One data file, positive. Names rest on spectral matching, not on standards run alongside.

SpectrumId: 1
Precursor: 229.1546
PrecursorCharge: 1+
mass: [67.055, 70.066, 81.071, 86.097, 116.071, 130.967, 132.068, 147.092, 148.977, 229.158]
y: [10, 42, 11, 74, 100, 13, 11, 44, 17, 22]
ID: Likely formula C11H20N2O3 ([M+H]+, ion C11H21N2O3+). Likely class: Carboxylic acids and derivatives. Retention time: 1.2 min.
Candidates for C11H20N2O3 [M+H]+, with the chance of each: H-Ile-Pro-OH, CCC(C)C(N)C(=O)N1CCCC1C(=O)O, p=20%; Leucylproline, CC(C)CC(N)C(=O)N1CCCC1C(=O)O, p=12%; something else, p=68%
Peak assignments: 229.158: C11H21N2O3+ precursor; 147.092: C9H11N2+ loss of C2H10O3; 132.068: C8H8N2+•; 116.071: C5H10NO2+; 86.097: C5H12N+; 81.071: C6H9+; 70.066: C4H8N+; 67.055: C5H7+

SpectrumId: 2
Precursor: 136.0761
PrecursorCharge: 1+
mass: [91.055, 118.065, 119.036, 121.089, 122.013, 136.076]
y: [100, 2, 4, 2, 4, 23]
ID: Composition C8H10NO+; not identified further. Likely class: Benzene and substituted derivatives. Retention time: 2.1 min.
Peak assignments: 136.076: C8H10NO+ precursor; 91.055: C7H7+ loss of CH3NO

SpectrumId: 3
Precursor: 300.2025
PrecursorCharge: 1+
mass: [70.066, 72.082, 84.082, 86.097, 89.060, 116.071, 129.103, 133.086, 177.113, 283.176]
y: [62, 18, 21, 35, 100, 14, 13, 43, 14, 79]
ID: Composition C12H30NO7+; not identified further. Likely class: Organooxygen compounds. Retention time: 2.2 min.
Peak assignments: 283.176: C12H27O7+ loss of NH3; 133.086: C6H13O3+; 89.060: C4H9O2+

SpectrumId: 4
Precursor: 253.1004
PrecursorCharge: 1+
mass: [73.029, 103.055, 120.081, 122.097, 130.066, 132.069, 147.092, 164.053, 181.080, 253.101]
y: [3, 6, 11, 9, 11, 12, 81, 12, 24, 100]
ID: Likely formula C12H16N2O2S ([M+H]+, ion C12H17N2O2S+). Likely class: Benzene and substituted derivatives. Retention time: 2.2 min.
Candidates for C12H16N2O2S [M+H]+, with the chance of each: Cc1cccc(C)c1N=C(N)SCCC(=O)O (in silico), p=17%; something else, p=83%
Peak assignments: 253.101: C12H17N2O2S+ precursor; 181.080: C9H13N2S+ loss of C3H4O2; 164.053: C9H10NS+ loss of C3H7NO2; 147.092: C9H11N2+; 132.069: C8H8N2+•; 130.066: C9H8N+; 122.097: C8H12N+; 120.081: C8H10N+; 103.055: C8H7+; 73.029: C3H5O2+

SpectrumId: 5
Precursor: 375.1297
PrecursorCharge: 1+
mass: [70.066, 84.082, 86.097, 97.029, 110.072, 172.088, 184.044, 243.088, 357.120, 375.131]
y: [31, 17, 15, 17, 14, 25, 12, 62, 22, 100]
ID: Likely formula C17H18N4O6 ([M+H]+, ion C17H19N4O6+). Likely class: Pteridines and derivatives. Retention time: 2.3 min.
Candidates for C17H18N4O6 [M+H]+, with the chance of each: Vitamin B2 aldehyde, Cc1cc2nc3c(=O)[nH]c(=O)nc-3n(CC(O)C(O)C(O)C=O)c2cc1C, p=44%; Cc1cc2nc3c(=O)[nH]c(=O)nc-3n(CC3OC(O)C(O)C3O)c2cc1C, p=25%; Cc1cc2nc3c(=O)[nH]c(=O)nc-3n(C3OCC(O)C(O)C3O)c2cc1C, p=8%; something else, p=23%
Peak assignments: 375.131: C17H19N4O6+ precursor; 172.088: C10H10N3+; 110.072: C5H8N3+; 97.029: C5H5O2+; 86.097: C5H12N+; 84.082: C5H10N+; 70.066: C4H8N+

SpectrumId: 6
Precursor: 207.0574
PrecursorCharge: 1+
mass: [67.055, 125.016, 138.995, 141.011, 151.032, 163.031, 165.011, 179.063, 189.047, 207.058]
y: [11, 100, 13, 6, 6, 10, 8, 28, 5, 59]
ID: Composition C12H12ClO+; not identified further. Retention time: 2.3 min.
Candidates, with the chance of each: 2-(2-chlorophenyl)-2-hydroxycyclohexan-1-one, O=C1CCCCC1(O)c1ccccc1Cl as [M+H-H2O]+, p=22%; 2-(4-chlorophenyl)cyclohex-2-en-1-one, O=C1CCCC=C1c1ccc(Cl)cc1 as [M+H]+, p=4%; 2-[(2-chlorophenyl)methylidene]cyclopentan-1-one, O=C1CCCC1=Cc1ccccc1Cl as [M+H]+, p=4%; something else, p=70%
Peak assignments: 207.058: C12H12ClO+ precursor; 189.047: C12H10Cl+ loss of H2O; 179.063: C11H12Cl+ loss of CO; 165.011: C9H6ClO+ loss of C3H6; 163.031: C10H8Cl+ loss of C2H4O; 151.032: C9H8Cl+ loss of C3H4O; 141.011: C7H6ClO+ loss of C5H6; 138.995: C7H4ClO+ loss of C5H8; 125.016: C7H6Cl+ loss of C5H6O; 67.055: C5H7+

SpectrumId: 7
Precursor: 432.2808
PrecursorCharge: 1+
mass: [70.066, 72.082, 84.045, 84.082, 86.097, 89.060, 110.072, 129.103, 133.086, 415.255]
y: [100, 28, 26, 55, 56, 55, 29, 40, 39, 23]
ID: Composition C18H42NO10+; not identified further. Retention time: 2.3 min.
Peak assignments: 415.255: C18H39O10+ loss of NH3; 133.086: C6H13O3+; 89.060: C4H9O2+

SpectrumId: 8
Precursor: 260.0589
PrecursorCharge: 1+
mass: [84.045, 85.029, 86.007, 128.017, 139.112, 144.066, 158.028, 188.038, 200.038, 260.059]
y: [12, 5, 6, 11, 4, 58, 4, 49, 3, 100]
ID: Formula only (level 4): ion C10H14NO5S+; adduct uncertain. Retention time: 2.3 min.
Peak assignments: 260.059: C10H14NO5S+ precursor; 200.038: C8H10NO3S+ loss of C2H4O2; 188.038: C7H10NO3S+ loss of C3H4O2; 158.028: C6H8NO2S+; 144.066: C6H10NO3+; 128.017: C5H6NOS+; 86.007: C3H4NS+; 85.029: C4H5O2+; 84.045: C4H6NO+

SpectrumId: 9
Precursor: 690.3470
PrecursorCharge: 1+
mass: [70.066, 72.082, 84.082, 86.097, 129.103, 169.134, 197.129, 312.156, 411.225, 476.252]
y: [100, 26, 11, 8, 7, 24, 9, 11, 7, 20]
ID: Likely formula C32H47N7O10 ([M+H]+, ion C32H48N7O10+). Likely class: Carboxylic acids and derivatives. Retention time: 2.3 min.
Candidates for C32H47N7O10 [M+H]+, with the chance of each: CC(C)C(N)C(=O)NC(CC(=O)O)C(=O)N1CCCC1C(=O)NC(C(=O)NC(CC(N)=O)C(=O)NC(Cc1ccccc1)C(=O)O)C(C)C (in silico), p=15%; something else, p=85%
Peak assignments: 197.129: C10H17N2O2+; 169.134: C9H17N2O+; 129.103: C6H13N2O+; 86.097: C5H12N+; 84.082: C5H10N+; 72.082: C4H10N+; 70.066: C4H8N+

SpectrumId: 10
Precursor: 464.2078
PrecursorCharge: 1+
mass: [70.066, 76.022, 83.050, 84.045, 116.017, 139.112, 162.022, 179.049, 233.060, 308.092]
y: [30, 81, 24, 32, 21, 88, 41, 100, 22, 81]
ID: Formula C19H33N3O8S, ion [M+H]+. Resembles 4-hydroxynonenal glutathione (C(O)(CCCCC)C(CC=O)SCC(NC(=O)CCC(N)C(=O)O)C(=O)NCC(=O)O) but not peak for peak; possibly an isomer. Retention time: 2.3 min.
Peak assignments: 308.092: C10H18N3O6S+; 179.049: C5H11N2O3S+; 162.022: C5H8NO3S+; 139.112: C9H15O+; 116.017: C4H6NOS+; 84.045: C4H6NO+; 83.050: C5H7O+; 76.022: C2H6NS+

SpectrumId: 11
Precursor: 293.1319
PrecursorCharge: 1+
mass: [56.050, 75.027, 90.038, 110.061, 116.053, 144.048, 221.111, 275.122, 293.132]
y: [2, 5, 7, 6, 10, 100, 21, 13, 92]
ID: Tentative composition C15H21N2O2S+. Retention time: 2.3 min.
Peak assignments: 293.132: C15H21N2O2S+ precursor; 275.122: C15H19N2OS+ loss of H2O; 221.111: C12H17N2S+ loss of C3H4O2; 144.048: C6H10NOS+; 116.053: C5H10NS+; 110.061: C6H8NO+; 90.038: C3H8NS+; 75.027: C3H7S+

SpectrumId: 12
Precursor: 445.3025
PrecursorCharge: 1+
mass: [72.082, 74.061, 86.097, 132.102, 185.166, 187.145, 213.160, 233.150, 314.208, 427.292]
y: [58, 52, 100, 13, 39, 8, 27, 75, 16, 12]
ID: Likely formula C21H40N4O6 ([M+H]+, ion C21H41N4O6+). Retention time: 2.4 min.
Peak assignments: 427.292: C21H39N4O5+ loss of H2O; 314.208: C15H28N3O4+; 233.150: C10H21N2O4+; 213.160: C11H21N2O2+; 187.145: C9H19N2O2+; 185.166: C10H21N2O+; 132.102: C6H14NO2+; 86.097: C5H12N+; 74.061: C3H8NO+; 72.082: C4H10N+

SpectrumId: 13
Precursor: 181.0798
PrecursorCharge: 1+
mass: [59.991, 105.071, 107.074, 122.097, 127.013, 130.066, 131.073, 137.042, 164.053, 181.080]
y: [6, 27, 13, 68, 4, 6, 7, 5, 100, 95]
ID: Likely formula C9H12N2S ([M+H]+, ion C9H13N2S+). Likely class: Benzene and substituted derivatives. Retention time: 2.4 min.
Candidates for C9H12N2S [M+H]+, with the chance of each: (2,6-dimethylphenyl)thiourea, Cc1cccc(C)c1NC(N)=S, p=45%; something else, p=55%
Peak assignments: 181.080: C9H13N2S+ precursor; 164.053: C9H10NS+ loss of NH3; 137.042: C8H9S+ loss of CH4N2; 130.066: C9H8N+ loss of H5NS; 122.097: C8H12N+ loss of CHNS; 107.074: C7H9N+•; 105.071: C8H9+ loss of CH4N2S; 59.991: CH2NS+

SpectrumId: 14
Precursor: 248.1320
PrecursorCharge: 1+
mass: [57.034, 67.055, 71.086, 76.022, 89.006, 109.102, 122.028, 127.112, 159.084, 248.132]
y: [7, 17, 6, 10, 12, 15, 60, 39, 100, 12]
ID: Likely formula C11H21NO3S ([M+H]+, ion C11H22NO3S+). Retention time: 2.4 min.
Candidates for C11H21NO3S [M+H]+, with the chance of each: CCCCCC(=O)CCSCC(N)C(=O)O (in silico), p=16%; something else, p=84%
Peak assignments: 248.132: C11H22NO3S+ precursor; 159.084: C8H15OS+ loss of C3H7NO2; 127.112: C8H15O+; 122.028: C3H8NO2S+; 109.102: C8H13+; 89.006: C3H5OS+; 76.022: C2H6NS+; 71.086: C5H11+; 67.055: C5H7+; 57.034: C3H5O+

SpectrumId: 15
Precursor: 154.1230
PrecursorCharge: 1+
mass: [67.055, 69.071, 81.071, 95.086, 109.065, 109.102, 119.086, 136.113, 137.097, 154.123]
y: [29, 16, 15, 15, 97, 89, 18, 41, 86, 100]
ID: Composition C9H16NO+; not identified further. Retention time: 2.4 min.
Peak assignments: 154.123: C9H16NO+ precursor; 137.097: C9H13O+ loss of NH3; 136.113: C9H14N+ loss of H2O; 119.086: C9H11+ loss of H2O + NH3; 109.102: C8H13+ loss of CH3NO; 109.065: C7H9O+ loss of C2H7N; 95.086: C7H11+ loss of C2H5NO; 81.071: C6H9+ loss of C3H7NO; 69.071: C5H9+ loss of C4H7NO; 67.055: C5H7+ loss of C4H9NO

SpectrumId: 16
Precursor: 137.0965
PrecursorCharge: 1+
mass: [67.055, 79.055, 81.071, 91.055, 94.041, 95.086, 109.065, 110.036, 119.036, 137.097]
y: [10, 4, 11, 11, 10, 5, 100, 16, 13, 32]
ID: Composition C9H13O+; not identified further. Retention time: 2.4 min.
Peak assignments: 137.097: C9H13O+ precursor; 109.065: C7H9O+ loss of C2H4; 95.086: C7H11+ loss of C2H2O; 91.055: C7H7+ loss of C2H6O; 81.071: C6H9+ loss of C3H4O; 67.055: C5H7+ loss of C4H6O

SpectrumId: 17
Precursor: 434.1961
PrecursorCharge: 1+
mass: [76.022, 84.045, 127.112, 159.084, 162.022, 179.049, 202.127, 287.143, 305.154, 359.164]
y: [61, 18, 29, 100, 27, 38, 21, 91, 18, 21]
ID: Likely formula C18H31N3O7S ([M+H]+, ion C18H32N3O7S+). Likely class: Carboxylic acids and derivatives. Retention time: 2.4 min.
Candidates for C18H31N3O7S [M+H]+, with the chance of each: CCCCCC(=O)CCSCC(NC(=O)CCC(N)C(=O)O)C(=O)NCC(=O)O (in silico), p=21%; something else, p=79%
Peak assignments: 359.164: C16H27N2O5S+ loss of C2H5NO2; 305.154: C13H25N2O4S+; 287.143: C13H23N2O3S+; 202.127: C10H20NOS+; 179.049: C5H11N2O3S+; 162.022: C5H8NO3S+; 159.084: C8H15OS+; 127.112: C8H15O+; 84.045: C4H6NO+; 76.022: C2H6NS+

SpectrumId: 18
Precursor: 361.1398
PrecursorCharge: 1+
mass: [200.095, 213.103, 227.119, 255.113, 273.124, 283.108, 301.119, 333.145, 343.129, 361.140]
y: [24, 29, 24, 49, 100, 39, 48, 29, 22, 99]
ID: Likely formula C18H20N2O6 ([M+H]+, ion C18H21N2O6+). Retention time: 2.4 min.
Candidates for C18H20N2O6 [M+H]+, with the chance of each: CC1=C(CCC(=O)O)C(=Cc2[nH]c(C=O)c(C)c2CCC(=O)O)NC1=O (in silico), p=9%; Cc1c(-c2[nH]c(C=O)c(CCC(=O)O)c2C)[nH]c(C=O)c1CCC(=O)O (in silico), p=3%; Cc1c(C=O)[nH]c(-c2[nH]c(C=O)c(C)c2CCC(=O)O)c1CCC(=O)O (in silico), p=3%; something else, p=85%
Peak assignments: 361.140: C18H21N2O6+ precursor; 343.129: C18H19N2O5+ loss of H2O; 333.145: C17H21N2O5+ loss of CO; 301.119: C16H17N2O4+ loss of C2H4O2; 283.108: C16H15N2O3+ loss of C2H6O3; 273.124: C15H17N2O3+ loss of C3H4O3; 255.113: C15H15N2O2+; 227.119: C14H15N2O+; 213.103: C13H13N2O+; 200.095: C12H12N2O+•

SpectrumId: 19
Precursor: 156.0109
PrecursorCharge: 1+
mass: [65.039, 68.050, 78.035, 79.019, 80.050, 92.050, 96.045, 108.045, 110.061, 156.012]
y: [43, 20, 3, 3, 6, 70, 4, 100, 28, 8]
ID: Composition C6H6NO2S+; not identified further. Likely class: Benzene and substituted derivatives. Retention time: 2.4 min.
Peak assignments: 156.012: C6H6NO2S+ precursor; 108.045: C6H6NO+ loss of OS; 92.050: C6H6N+ loss of O2S; 80.050: C5H6N+ loss of CO2S; 68.050: C4H6N+ loss of C2O2S; 65.039: C5H5+ loss of CHNO2S

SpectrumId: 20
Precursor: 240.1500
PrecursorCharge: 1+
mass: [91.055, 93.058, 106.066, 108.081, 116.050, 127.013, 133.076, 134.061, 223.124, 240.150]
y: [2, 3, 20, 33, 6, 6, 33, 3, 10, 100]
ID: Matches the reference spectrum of Ditolylguanidine. Formula C15H17N3, ion [M+H]+, structure Cc1ccccc1N=C(N)Nc1ccccc1C. Class: Benzenoids / Benzene and substituted derivatives. Retention time: 2.4 min.
Peak assignments: 240.150: C15H18N3+ precursor; 223.124: C15H15N2+ loss of NH3; 133.076: C8H9N2+ from *C(N)=Nc1ccccc1C; 116.050: C8H6N+; 108.081: C7H10N+ from *Nc1ccccc1C; 106.066: C7H8N+ from *Nc1ccccc1C; 91.055: C7H7+ from *c1ccccc1C

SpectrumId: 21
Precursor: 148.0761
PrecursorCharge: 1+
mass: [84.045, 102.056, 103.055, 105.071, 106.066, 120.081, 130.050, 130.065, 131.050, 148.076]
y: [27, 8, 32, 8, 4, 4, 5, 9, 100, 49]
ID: Composition C9H10NO+; not identified further. Likely class: Cinnamic acids and derivatives. Retention time: 2.4 min.
Peak assignments: 148.076: C9H10NO+ precursor; 131.050: C9H7O+ loss of NH3; 130.065: C9H8N+ loss of H2O; 106.066: C7H8N+ loss of C2H2O; 105.071: C8H9+ loss of HNCO; 103.055: C8H7+ loss of CH3NO; 84.045: C4H6NO+ loss of C5H4

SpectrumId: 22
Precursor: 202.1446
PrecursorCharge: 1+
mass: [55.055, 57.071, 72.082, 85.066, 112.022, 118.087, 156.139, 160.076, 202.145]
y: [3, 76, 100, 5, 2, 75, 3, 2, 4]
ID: Likely formula C10H19NO3 ([M+H]+, ion C10H20NO3+). Retention time: 2.5 min.
Candidates for C10H19NO3 [M+H]+, with the chance of each: 3-methyl-2-(2-methylbutanoylamino)butanoic acid, CCC(C)C(=O)NC(C(=O)O)C(C)C (in silico), p=7%; CC(C)CC(=O)NC(C(=O)O)C(C)C, p=4%; something else, p=89%
Peak assignments: 202.145: C10H20NO3+ precursor; 118.087: C5H12NO2+ loss of C5H8O; 85.066: C5H9O+; 72.082: C4H10N+; 57.071: C4H9+

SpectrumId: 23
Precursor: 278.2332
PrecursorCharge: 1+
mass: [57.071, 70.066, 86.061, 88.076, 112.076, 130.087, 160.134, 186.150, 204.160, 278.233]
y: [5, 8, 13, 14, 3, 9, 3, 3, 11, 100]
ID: Likely formula C14H31NO4 ([M+H]+, ion C14H32NO4+). Retention time: 2.5 min.
Candidates for C14H31NO4 [M+H]+, with the chance of each: 1-butoxy-3-[(3-butoxy-2-hydroxypropyl)amino]propan-2-ol, CCCCOCC(O)CNCC(O)COCCCC, p=44%; something else, p=56%
Peak assignments: 278.233: C14H32NO4+ precursor; 204.160: C10H22NO3+ loss of C4H10O; 160.134: C8H18NO2+; 130.087: C6H12NO2+; 112.076: C6H10NO+; 88.076: C4H10NO+; 86.061: C4H8NO+; 70.066: C4H8N+; 57.071: C4H9+

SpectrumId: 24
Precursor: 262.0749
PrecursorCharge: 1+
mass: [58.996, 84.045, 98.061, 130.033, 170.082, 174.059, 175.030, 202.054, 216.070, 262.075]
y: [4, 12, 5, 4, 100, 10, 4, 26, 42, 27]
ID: Composition C10H16NO5S+; not identified further. Retention time: 2.5 min.
Candidates for C10H17NO6S [M+H-H2O]+, with the chance of each: O=C(O)CCCC(NC(CCS)C(=O)O)C(=O)O, p=6%; CSCCC(NC(CCC(=O)O)C(=O)O)C(=O)O, p=4%; something else, p=90%
Peak assignments: 262.075: C10H16NO5S+ precursor; 216.070: C9H14NO3S+ loss of CH2O2; 202.054: C8H12NO3S+ loss of C2H4O2; 174.059: C7H12NO2S+ loss of C3H4O3; 170.082: C8H12NO3+ loss of C2H4O2S; 130.033: C5H8NOS+; 98.061: C5H8NO+; 84.045: C4H6NO+; 58.996: C2H3S+

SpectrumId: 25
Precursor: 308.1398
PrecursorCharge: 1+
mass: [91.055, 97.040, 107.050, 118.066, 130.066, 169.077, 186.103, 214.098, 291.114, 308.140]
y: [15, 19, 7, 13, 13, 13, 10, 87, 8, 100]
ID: Composition C18H18N3O2+; not identified further. Retention time: 2.5 min.
Peak assignments: 308.140: C18H18N3O2+ precursor; 291.114: C18H15N2O2+ loss of NH3; 214.098: C12H12N3O+ loss of C6H6O; 186.103: C11H12N3+; 169.077: C11H9N2+; 130.066: C9H8N+; 118.066: C8H8N+; 107.050: C7H7O+; 97.040: C4H5N2O+; 91.055: C7H7+

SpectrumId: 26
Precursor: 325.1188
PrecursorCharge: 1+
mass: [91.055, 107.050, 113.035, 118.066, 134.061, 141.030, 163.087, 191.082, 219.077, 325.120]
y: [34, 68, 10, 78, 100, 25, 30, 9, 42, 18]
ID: Likely formula C18H16N2O4 ([M+H]+, ion C18H17N2O4+). Retention time: 2.5 min.
Peak assignments: 325.120: C18H17N2O4+ precursor; 219.077: C11H11N2O3+; 191.082: C10H11N2O2+; 163.087: C9H11N2O+; 141.030: C5H5N2O3+; 134.061: C8H8NO+; 118.066: C8H8N+; 113.035: C4H5N2O2+; 107.050: C7H7O+; 91.055: C7H7+

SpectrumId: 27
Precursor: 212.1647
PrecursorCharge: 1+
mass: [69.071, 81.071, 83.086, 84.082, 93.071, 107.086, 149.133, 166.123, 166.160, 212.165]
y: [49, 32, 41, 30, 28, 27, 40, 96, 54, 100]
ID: Composition C12H22NO2+; not identified further. Retention time: 2.6 min.
Peak assignments: 212.165: C12H22NO2+ precursor; 166.160: C11H20N+ loss of CH2O2; 166.123: C10H16NO+ loss of C2H6O; 149.133: C11H17+ loss of CH5NO2; 107.086: C8H11+; 93.071: C7H9+; 84.082: C5H10N+; 83.086: C6H11+; 81.071: C6H9+; 69.071: C5H9+

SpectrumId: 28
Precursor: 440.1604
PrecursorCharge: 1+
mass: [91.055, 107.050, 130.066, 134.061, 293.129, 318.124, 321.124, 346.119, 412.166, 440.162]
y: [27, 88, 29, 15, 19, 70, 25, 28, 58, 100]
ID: Likely formula C26H21N3O4 ([M+H]+, ion C26H22N3O4+). Retention time: 2.6 min.
Candidates for C26H21N3O4 [M+H]+, with the chance of each: Yellow compound, O=C1C(Cc2ccc(O)cc2)=NC2=C(Cc3ccccc3)N=C(c3ccc(O)cc3)C(O)N12, p=31%; something else, p=69%
Peak assignments: 440.162: C26H22N3O4+ precursor; 412.166: C25H22N3O3+ loss of CO; 321.124: C19H17N2O3+; 318.124: C19H16N3O2+; 293.129: C18H17N2O2+; 134.061: C8H8NO+; 130.066: C9H8N+; 107.050: C7H7O+; 91.055: C7H7+

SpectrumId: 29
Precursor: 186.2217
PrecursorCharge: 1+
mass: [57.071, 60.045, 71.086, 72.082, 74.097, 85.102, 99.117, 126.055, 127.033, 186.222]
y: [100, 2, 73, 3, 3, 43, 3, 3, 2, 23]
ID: Composition C12H28N+; not identified further. Likely class: Organonitrogen compounds. Retention time: 2.6 min.
Peak assignments: 186.222: C12H28N+ precursor; 85.102: C6H13+; 71.086: C5H11+; 57.071: C4H9+

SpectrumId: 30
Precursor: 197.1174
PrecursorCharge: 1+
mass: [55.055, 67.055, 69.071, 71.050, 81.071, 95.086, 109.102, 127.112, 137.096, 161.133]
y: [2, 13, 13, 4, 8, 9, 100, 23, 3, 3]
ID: Composition C11H17O3+; not identified further. Retention time: 2.6 min.
Peak assignments: 127.112: C8H15O+ loss of C3H2O2; 109.102: C8H13+ loss of C3H4O3; 95.086: C7H11+; 81.071: C6H9+; 71.050: C4H7O+; 69.071: C5H9+; 67.055: C5H7+

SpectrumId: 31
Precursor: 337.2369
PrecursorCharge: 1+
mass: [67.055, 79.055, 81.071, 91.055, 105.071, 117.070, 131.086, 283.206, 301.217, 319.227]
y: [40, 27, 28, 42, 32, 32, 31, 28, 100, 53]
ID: Composition C20H33O4+; not identified further. Retention time: 2.6 min.
Candidates, with the chance of each: dinoprost, CCCCCC(O)C=CC1C(O)CC(O)C1CC=CCCCC(=O)O as [M+H-H2O]+, p=30%; PGB1, CCCCCC(O)C=CC1=C(CCCCCCC(=O)O)C(=O)CC1 as [M+H]+, p=26%; Prostaglandin F2-alpha 1,11-lactone, CCCCCC(O)C=CC1C2CC(O)C1CC=CCCCC(=O)O2 as [M+H]+, p=4%; something else, p=40%
Peak assignments: 301.217: C20H29O2+ loss of 2 H2O; 283.206: C20H27O+ loss of 3 H2O; 131.086: C10H11+; 117.070: C9H9+; 105.071: C8H9+; 91.055: C7H7+; 81.071: C6H9+; 79.055: C6H7+; 67.055: C5H7+

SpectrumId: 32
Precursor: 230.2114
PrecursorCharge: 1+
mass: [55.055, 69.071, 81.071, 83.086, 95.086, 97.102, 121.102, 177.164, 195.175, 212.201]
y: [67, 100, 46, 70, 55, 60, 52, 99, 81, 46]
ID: Likely formula C13H27NO2 ([M+H]+, ion C13H28NO2+). Likely class: Fatty Acyls. Retention time: 2.6 min.
Candidates for C13H27NO2 [M+H]+, with the chance of each: NC(=O)CCCCCCCCCCCCO (in silico), p=7%; 13-amino-tridecanoic acid, NCCCCCCCCCCCCC(=O)O, p=5%; 12-aminotridecanoic acid, CC(N)CCCCCCCCCCC(=O)O, p=5%; something else, p=83%
Peak assignments: 212.201: C13H26NO+ loss of H2O; 195.175: C13H23O+ loss of H2O + NH3; 177.164: C13H21+ loss of 2 H2O + NH3; 121.102: C9H13+; 97.102: C7H13+; 95.086: C7H11+; 83.086: C6H11+; 81.071: C6H9+; 69.071: C5H9+; 55.055: C4H7+

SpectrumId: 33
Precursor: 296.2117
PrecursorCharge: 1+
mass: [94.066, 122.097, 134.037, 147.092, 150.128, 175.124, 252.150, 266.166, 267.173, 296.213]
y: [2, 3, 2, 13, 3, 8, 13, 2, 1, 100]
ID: Likely formula C19H25N3 ([M+H]+, ion C19H26N3+). Retention time: 2.6 min.
Candidates for C19H25N3 [M+H]+, with the chance of each: CCNc1ccc(C(=N)c2ccc(N(CC)CC)cc2)cc1 (in silico), p=17%; CCN(CC)c1ccc(C(=N)c2ccc(N(C)C)cc2)cc1, p=11%; something else, p=72%
Peak assignments: 296.213: C19H26N3+ precursor; 266.166: C17H20N3+ loss of C2H6; 252.150: C16H18N3+ loss of C3H8; 175.124: C11H15N2+; 150.128: C10H16N+; 147.092: C9H11N2+; 122.097: C8H12N+; 94.066: C6H8N+

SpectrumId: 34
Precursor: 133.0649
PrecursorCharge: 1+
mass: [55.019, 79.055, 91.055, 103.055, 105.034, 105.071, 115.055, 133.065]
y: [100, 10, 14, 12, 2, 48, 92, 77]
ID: [M+H]+, C9H8O, O=CC=Cc1ccccc1, cinnamaldehyde [level 2]. Retention time: 2.6 min.
Peak assignments: 133.065: C9H9O+ precursor; 115.055: C9H7+ loss of H2O; 105.071: C8H9+ loss of CO; 105.034: C7H5O+ loss of C2H4; 103.055: C8H7+ loss of CH2O; 91.055: C7H7+ benzyl/tropylium; 79.055: C6H7+ from *c1ccccc1; 55.019: C3H3O+ loss of C6H6

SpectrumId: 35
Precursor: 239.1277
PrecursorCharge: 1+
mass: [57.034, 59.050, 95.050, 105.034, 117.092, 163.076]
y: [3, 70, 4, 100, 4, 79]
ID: Likely formula C13H18O4 ([M+H]+, ion C13H19O4+). Retention time: 2.7 min.
Candidates for C13H18O4 [M+H]+, with the chance of each: 2-[2-(2-methoxyethoxy)ethoxy]-1-phenylethanone, COCCOCCOCC(=O)c1ccccc1, p=14%; 1-(2-hydroxypropoxy)propan-2-yl benzoate, CC(O)COCC(C)OC(=O)c1ccccc1, p=9%; something else, p=77%
Peak assignments: 163.076: C10H11O2+ loss of C3H8O2; 105.034: C7H5O+; 95.050: C6H7O+; 59.050: C3H7O+

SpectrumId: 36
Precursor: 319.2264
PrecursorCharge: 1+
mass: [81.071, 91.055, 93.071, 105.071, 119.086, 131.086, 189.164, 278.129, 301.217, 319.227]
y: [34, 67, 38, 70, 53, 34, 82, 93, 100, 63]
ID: Composition C20H31O3+; not identified further. Retention time: 2.7 min.
Candidates for C20H32O4 [M+H-H2O]+, with the chance of each: CCCCCC(O)C=CC1CCC(O)C1CC#CCCCC(=O)O, p=11%; something else, p=89%
Peak assignments: 319.227: C20H31O3+ precursor; 301.217: C20H29O2+ loss of H2O; 189.164: C14H21+; 131.086: C10H11+; 119.086: C9H11+; 105.071: C8H9+; 93.071: C7H9+; 91.055: C7H7+; 81.071: C6H9+

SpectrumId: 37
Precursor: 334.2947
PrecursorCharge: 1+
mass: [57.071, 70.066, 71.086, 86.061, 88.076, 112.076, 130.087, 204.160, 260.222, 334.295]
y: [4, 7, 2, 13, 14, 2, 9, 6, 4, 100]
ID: Composition C18H40NO4+; not identified further. Retention time: 2.7 min.
Peak assignments: 334.295: C18H40NO4+ precursor; 260.222: C14H30NO3+ loss of C4H10O; 204.160: C10H22NO3+; 130.087: C6H12NO2+; 112.076: C6H10NO+; 88.076: C4H10NO+; 86.061: C4H8NO+; 71.086: C5H11+; 70.066: C4H8N+; 57.071: C4H9+

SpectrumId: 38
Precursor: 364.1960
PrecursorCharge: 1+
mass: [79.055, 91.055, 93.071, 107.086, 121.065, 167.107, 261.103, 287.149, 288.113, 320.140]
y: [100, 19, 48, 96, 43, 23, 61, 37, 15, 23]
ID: Likely formula C16H26O8 ([M+NH4]+, ion C16H30NO8+). Retention time: 2.7 min.
Candidates for C16H26O8 [M+NH4]+, with the chance of each: 3,6,8-triacetyloxyoctyl acetate, CC(=O)OCCC(CCC(CCOC(C)=O)OC(C)=O)OC(C)=O, p=17%; [6-acetyloxy-2,5-bis(acetyloxymethyl)hexyl] acetate, CC(=O)OCC(CCC(COC(C)=O)COC(C)=O)COC(C)=O, p=9%; 2,7,8-triacetyloxyoctyl acetate, CC(=O)OCC(CCCCC(COC(C)=O)OC(C)=O)OC(C)=O, p=8%; (3,5,6-triacetyloxy-2-methylheptyl) acetate, CC(=O)OCC(C)C(CC(OC(C)=O)C(C)OC(C)=O)OC(C)=O, p=8%; something else, p=58%
Peak assignments: 287.149: C14H23O6+ loss of C2H7NO2; 167.107: C10H15O2+; 121.065: C8H9O+; 107.086: C8H11+; 93.071: C7H9+; 91.055: C7H7+; 79.055: C6H7+

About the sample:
Source: Mus musculus
Instrument: Q Exactive Plus
Latitude and longitude as deposited: 35.19 N, 97.44 W
Material: lung tissue
Health: healthy
Extract: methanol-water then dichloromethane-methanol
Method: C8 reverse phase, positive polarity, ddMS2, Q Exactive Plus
Treatment: uninfected control
Project: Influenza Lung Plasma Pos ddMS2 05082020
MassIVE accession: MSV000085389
